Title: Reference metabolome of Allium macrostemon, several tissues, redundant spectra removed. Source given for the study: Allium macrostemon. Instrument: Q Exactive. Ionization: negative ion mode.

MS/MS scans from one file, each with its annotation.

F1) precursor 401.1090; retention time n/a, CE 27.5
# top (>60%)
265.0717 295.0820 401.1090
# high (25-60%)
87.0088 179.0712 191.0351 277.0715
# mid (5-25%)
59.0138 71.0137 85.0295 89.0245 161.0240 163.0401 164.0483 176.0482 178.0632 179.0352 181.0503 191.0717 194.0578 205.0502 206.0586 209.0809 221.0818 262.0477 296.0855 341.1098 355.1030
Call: The ion is C17H21O11-. Confidence 0.98.
Fragment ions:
401.1090 C17H21O11- precursor
355.1030 C16H19O9- (loss of CH2O2)
295.0820 C14H15O7-
277.0715 C14H13O6-
265.0717 C13H13O6-
221.0818 C12H13O4-
205.0502 C11H9O4-
194.0578 C10H10O4-•
191.0717 C11H11O3-
191.0351 C10H7O4-
181.0503 C9H9O4-
179.0712 C10H11O3-
179.0352 C9H7O4-
178.0632 C10H10O3-•
176.0482 C10H8O3-•
164.0483 C9H8O3-•
163.0401 C9H7O3-
161.0240 C9H5O3-
89.0245 C3H5O3-
87.0088 C3H3O3-
85.0295 C4H5O2-
71.0137 C3H3O2-
59.0138 C2H3O2-

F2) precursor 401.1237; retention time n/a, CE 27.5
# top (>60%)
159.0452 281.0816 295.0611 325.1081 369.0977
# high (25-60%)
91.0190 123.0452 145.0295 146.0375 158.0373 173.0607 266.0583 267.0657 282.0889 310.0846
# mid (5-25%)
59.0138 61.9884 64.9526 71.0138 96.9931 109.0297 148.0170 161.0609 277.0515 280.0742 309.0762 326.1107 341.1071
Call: The ion is C21H21O8-. Confidence 0.99.
Fragment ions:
369.0977 C20H17O7- (loss of CH4O)
325.1081 C19H17O5- (loss of C2H4O3)
310.0846 C18H14O5-•
295.0611 C17H11O5-
281.0816 C17H13O4-
280.0742 C17H12O4-•
267.0657 C16H11O4-
266.0583 C16H10O4-•
173.0607 C11H9O2-
161.0609 C10H9O2-
159.0452 C10H7O2-
158.0373 C10H6O2-•
146.0375 C9H6O2-•
145.0295 C9H5O2-
123.0452 C7H7O2-
109.0297 C6H5O2-
96.9931 C4HO3-
71.0138 C3H3O2-
59.0138 C2H3O2-

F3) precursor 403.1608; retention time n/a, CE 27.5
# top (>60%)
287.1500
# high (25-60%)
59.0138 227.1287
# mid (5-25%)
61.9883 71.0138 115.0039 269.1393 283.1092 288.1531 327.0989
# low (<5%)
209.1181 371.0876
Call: The ion is C18H27O10-. Confidence 0.98.
Fragment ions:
287.1500 C14H23O6-
269.1393 C14H21O5-
227.1287 C12H19O4-
209.1181 C12H17O3-
115.0039 C4H3O4-
71.0138 C3H3O2-
59.0138 C2H3O2-

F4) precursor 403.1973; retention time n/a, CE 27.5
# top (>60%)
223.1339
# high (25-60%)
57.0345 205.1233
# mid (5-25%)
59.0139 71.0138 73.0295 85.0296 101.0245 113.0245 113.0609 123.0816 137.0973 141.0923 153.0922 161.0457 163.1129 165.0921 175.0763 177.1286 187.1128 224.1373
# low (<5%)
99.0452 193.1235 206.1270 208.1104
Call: Ion formula probably C19H31O9-. Confidence 0.83.
Fragment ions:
223.1339 C13H19O3-
205.1233 C13H17O2-
193.1235 C12H17O2-
187.1128 C13H15O-
177.1286 C12H17O-
175.0763 C11H11O2-
165.0921 C10H13O2-
163.1129 C11H15O-
161.0457 C6H9O5-
153.0922 C9H13O2-
141.0923 C8H13O2-
137.0973 C9H13O-
123.0816 C8H11O-
113.0609 C6H9O2-
113.0245 C5H5O3-
101.0245 C4H5O3-
99.0452 C5H7O2-
85.0296 C4H5O2-
73.0295 C3H5O2-
71.0138 C3H3O2-
59.0139 C2H3O2-
57.0345 C3H5O-

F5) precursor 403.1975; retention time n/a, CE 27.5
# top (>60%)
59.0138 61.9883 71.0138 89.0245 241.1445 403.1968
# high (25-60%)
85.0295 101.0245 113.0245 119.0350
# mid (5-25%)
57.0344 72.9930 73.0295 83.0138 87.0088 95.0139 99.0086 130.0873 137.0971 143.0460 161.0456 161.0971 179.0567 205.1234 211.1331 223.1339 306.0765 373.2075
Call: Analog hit: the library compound | CC1=C(COC2OC(CO)C(O)C(O)C2O)C(C(CO)C(=O)O)CC1 | [M-H]- | delta +42.0470 | +C3H6. 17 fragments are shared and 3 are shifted. Likely C19H32O9, observed as [M-H]-. The formula is firmer than the structure.
Fragment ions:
403.1968 C19H31O9- precursor
223.1339 C13H19O3-
205.1234 C13H17O2-
179.0567 C6H11O6-
161.0456 C6H9O5-
119.0350 C4H7O4-
113.0245 C5H5O3-
101.0245 C4H5O3-
95.0139 C5H3O2-
89.0245 C3H5O3-
87.0088 C3H3O3-
85.0295 C4H5O2-
83.0138 C4H3O2-
73.0295 C3H5O2-
72.9930 C2HO3-
71.0138 C3H3O2-
59.0138 C2H3O2-
57.0344 C3H5O-
